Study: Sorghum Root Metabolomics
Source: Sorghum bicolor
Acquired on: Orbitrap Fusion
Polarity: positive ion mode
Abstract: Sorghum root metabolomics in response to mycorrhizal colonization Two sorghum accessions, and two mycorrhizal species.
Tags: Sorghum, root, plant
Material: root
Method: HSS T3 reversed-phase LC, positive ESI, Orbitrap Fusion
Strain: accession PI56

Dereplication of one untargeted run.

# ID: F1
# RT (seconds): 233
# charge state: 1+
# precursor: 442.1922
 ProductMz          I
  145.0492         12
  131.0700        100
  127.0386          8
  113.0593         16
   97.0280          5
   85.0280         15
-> Likely formula C17H28O12 ([M+NH4]+, ion C17H32NO12+).
Peaks: 85.0280 = C4H5O2+ | 97.0280 = C5H5O2+ | 113.0593 = C6H9O2+ | 127.0386 = C6H7O3+ | 131.0700 = C6H11O3+ | 145.0492 = C6H9O4+

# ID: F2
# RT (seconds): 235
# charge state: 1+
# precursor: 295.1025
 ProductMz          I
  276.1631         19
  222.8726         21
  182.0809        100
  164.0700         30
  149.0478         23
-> Unassigned.

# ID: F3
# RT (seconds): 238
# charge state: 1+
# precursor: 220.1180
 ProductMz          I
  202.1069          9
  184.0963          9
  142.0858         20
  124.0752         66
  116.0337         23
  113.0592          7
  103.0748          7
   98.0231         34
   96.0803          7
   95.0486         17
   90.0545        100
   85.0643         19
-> C9H17NO5, seen as [M+H]+. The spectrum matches pantothenic acid, CC(C)(CO)C(O)C(=O)NCCC(=O)O (MSI level 2). No standard was run, so an isomer is possible.
Peaks: 85.0643 = C5H9O+ | 90.0545 = C3H8NO2+ | 95.0486 = C6H7O+ | 98.0231 = C4H4NO2+ | 116.0337 = C4H6NO3+ | 124.0752 = C7H10NO+ (loss of C2H8O4) | 142.0858 = C7H12NO2+ (loss of C2H6O3) | 184.0963 = C9H14NO3+ (loss of 2 H2O) | 202.1069 = C9H16NO4+ (loss of H2O)
